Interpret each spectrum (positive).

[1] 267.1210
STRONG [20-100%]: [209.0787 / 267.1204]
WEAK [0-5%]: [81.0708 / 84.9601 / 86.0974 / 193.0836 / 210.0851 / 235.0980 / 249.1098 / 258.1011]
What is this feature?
Ion C12H20NaO5+, likely [M+Na]+ of C12H20O5; structure open. Estimated probability 0.92. Eluted at 2.8 min.

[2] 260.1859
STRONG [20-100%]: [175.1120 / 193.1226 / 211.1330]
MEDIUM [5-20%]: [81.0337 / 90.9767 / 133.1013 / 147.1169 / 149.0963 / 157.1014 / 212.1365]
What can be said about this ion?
Ion C13H26NO4+, likely [M+NH4]+ of C13H22O4; structure open. Estimated probability 0.98. Eluted at 3.1 min.

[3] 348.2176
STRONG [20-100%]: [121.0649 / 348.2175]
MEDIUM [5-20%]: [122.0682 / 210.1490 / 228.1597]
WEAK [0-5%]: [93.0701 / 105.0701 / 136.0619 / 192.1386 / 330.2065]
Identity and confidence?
Ion C20H30NO4+, likely [M+H]+ of C20H29NO4; structure open. Estimated probability 0.82. Eluted at 3.0 min.

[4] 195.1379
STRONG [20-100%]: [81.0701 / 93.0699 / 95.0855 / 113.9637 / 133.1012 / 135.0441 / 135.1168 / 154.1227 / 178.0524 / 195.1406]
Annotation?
Main product ions: 93.0699 C7H9+, 81.0701 C6H9+. Ion formula C12H19O2+; adduct and structure open. Estimated probability 1.00. Eluted at 2.7 min.

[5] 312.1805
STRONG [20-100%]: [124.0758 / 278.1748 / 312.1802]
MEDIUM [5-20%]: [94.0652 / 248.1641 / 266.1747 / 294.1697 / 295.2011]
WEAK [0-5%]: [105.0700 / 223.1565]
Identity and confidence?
Fragment formulas: 266.1747 C15H24NO3+, 248.1641 C15H22NO2+, 124.0758 C7H10NO+, 94.0652 C6H8N+. Formula C16H25NO5 ([M+H]+), rings plus double bonds: 5. No structure assigned. Eluted at 2.7 min.

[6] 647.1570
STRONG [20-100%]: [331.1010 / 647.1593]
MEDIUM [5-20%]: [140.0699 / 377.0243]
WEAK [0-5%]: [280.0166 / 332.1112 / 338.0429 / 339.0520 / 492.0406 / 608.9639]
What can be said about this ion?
isorhamnetin-3-O-rutinoside, COc1cc(-c2oc3cc(O)cc(O)c3c(=O)c2OC2OC(COC3OC(C)C(O)C(O)C3O)C(O)C(O)C2O)ccc1O or a close isomer (C28H32O16, [M+Na]+). Class: Flavonoids. Estimated probability 0.95. Eluted at 2.7 min.
Candidates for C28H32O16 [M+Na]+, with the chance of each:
  isorhamnetin-3-O-rutinoside, COc1cc(-c2oc3cc(O)cc(O)c3c(=O)c2OC2OC(COC3OC(C)C(O)C(O)C3O)C(O)C(O)C2O)ccc1O, p=0.37
  Isorhamnetin 3-O-neohesperidoside, COc1cc(-c2oc3cc(O)cc(O)c3c(=O)c2OC2OC(CO)C(O)C(O)C2OC2OC(C)C(O)C(O)C2O)ccc1O, p=0.07
  7-O-Methylrutin, COc1cc(O)c2c(=O)c(OC3OC(COC4OC(C)C(O)C(O)C4O)C(O)C(O)C3O)c(-c3ccc(O)c(O)c3)oc2c1, p=0.06
  Azaleatin 3-rutinoside, COc1cc(O)cc2oc(-c3ccc(O)c(O)c3)c(OC3OC(COC4OC(C)C(O)C(O)C4O)C(O)C(O)C3O)c(=O)c12, p=0.04
  something else, p=0.46

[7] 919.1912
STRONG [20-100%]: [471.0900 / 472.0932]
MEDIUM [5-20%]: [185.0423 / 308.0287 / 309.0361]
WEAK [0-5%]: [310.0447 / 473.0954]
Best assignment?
Ion formula C42H40NaO22+; adduct and structure open. Class: Flavonoids. Estimated probability 0.98. Eluted at 2.7 min.

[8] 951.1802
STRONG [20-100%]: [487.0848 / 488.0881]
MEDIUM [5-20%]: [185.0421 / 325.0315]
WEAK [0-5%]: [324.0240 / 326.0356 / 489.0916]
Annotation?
Peaks explained: 487.0848 C21H20NaO12+, 325.0315 C15H10NaO7+. Ion formula C42H40NaO24+; adduct and structure open. Class: Flavonoids. Estimated probability 0.98. Eluted at 2.6 min.

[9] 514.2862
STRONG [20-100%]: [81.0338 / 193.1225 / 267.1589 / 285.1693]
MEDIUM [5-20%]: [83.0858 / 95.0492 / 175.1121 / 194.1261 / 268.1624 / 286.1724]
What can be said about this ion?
Fragments: 267.1589 C15H23O4+, 193.1225 C12H17O2+. Ion C22H44NO12+, likely [M+NH4]+ of C22H40O12; structure open. Estimated probability 0.93. Eluted at 2.6 min.

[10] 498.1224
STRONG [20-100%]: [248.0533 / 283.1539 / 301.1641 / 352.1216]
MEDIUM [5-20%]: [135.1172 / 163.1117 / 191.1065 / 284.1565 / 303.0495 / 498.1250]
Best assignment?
No confident match or formula. Eluted at 2.5 min.

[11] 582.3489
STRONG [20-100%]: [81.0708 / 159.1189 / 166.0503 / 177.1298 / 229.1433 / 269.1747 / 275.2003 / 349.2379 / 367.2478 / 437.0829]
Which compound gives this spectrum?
Ion formula C27H52NO12+; adduct and structure open. Estimated probability 0.96. Eluted at 3.1 min.

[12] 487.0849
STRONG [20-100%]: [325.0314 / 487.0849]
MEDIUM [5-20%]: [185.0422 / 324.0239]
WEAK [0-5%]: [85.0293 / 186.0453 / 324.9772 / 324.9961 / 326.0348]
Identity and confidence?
Ion formula C21H20NaO12+; adduct and structure open. Class: Flavonoids. Estimated probability 1.00. Eluted at 2.6 min.

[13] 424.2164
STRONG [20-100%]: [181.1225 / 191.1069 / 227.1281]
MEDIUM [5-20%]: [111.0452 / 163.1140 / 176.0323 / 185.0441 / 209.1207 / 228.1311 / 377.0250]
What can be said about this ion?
Ion C18H34NO10+, likely [M+NH4]+ of C18H30O10; structure open. Estimated probability 0.94. Eluted at 2.6 min.

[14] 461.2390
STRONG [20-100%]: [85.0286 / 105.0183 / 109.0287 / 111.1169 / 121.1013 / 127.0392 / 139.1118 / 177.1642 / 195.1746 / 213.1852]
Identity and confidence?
Peaks explained: 195.1746 C13H23O+, 139.1118 C9H15O+. Ion C22H37O10+, likely [M+H]+ of C22H36O10; structure open. Estimated probability 0.95. Eluted at 3.0 min.
Candidates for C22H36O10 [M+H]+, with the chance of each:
  CC(CCC1C(C)CC(=O)CC1(C)C)OC1OC(COC(=O)CC(=O)O)C(O)C(O)C1O (in silico), p=0.10
  something else, p=0.90

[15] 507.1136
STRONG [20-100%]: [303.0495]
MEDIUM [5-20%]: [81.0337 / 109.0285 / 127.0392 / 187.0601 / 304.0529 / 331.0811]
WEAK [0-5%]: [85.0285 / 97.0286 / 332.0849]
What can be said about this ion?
Formula C23H22O13, ion [M+H]+. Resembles Quercetin-3-O-glucosyl-6''-acetate (c1(OC2OC(COC(C)=O)C(O)C(O)C2O)c(-c2ccc(O)c(O)c2)oc2cc(O)cc(O)c2c1=O) but not peak for peak; possibly an isomer. Compound class: Phenylpropanoids and polyketides > Flavonoids. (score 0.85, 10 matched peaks). Eluted at 2.8 min.

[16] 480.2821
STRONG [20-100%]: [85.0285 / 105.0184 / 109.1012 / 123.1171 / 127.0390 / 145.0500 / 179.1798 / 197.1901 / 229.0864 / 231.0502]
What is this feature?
Assigned ions: 127.0390 C6H7O3+, 123.1171 C9H15+, 105.0184 C3H5O4+, 85.0285 C4H5O2+. Ion formula C22H42NO10+; adduct and structure open. Estimated probability 0.99. Eluted at 2.9 min.

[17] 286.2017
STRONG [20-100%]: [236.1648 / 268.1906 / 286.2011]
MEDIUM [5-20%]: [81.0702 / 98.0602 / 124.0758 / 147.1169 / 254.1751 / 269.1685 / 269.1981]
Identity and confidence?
Peaks explained: 268.1906 C15H26NO3+, 236.1648 C14H22NO2+, 124.0758 C7H10NO+. Ion formula C15H28NO4+; adduct and structure open. Estimated probability 0.99. Eluted at 3.0 min.

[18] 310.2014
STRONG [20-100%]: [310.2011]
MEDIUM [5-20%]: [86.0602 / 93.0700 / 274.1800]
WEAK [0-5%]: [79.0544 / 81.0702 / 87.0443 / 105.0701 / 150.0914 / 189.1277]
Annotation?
Ion formula C17H28NO4+; adduct and structure open. Estimated probability 1.00. Eluted at 3.0 min.

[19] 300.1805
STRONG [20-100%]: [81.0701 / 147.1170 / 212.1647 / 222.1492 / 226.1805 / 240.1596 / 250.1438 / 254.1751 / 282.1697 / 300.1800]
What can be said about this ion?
Ion formula C15H26NO5+; adduct and structure open. Estimated probability 0.93. Eluted at 3.0 min.

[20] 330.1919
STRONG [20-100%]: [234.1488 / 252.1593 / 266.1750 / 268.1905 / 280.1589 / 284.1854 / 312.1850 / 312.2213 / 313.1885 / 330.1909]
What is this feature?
Assigned ions: 284.1854 C15H26NO4+, 268.1905 C15H26NO3+, 266.1750 C15H24NO3+, 252.1593 C14H22NO3+, 234.1488 C14H20NO2+. Ion formula C16H28NO6+; adduct and structure open. Estimated probability 0.94. Eluted at 3.0 min.

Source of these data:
Species: Zea mays
Acquired on: Q-Exactive
Preparation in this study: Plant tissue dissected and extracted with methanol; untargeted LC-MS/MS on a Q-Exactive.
Sample metadata: material: corn plant tissue; extract: methanol; treatment: untreated control
Project: Corn-Bacillus Interaction V
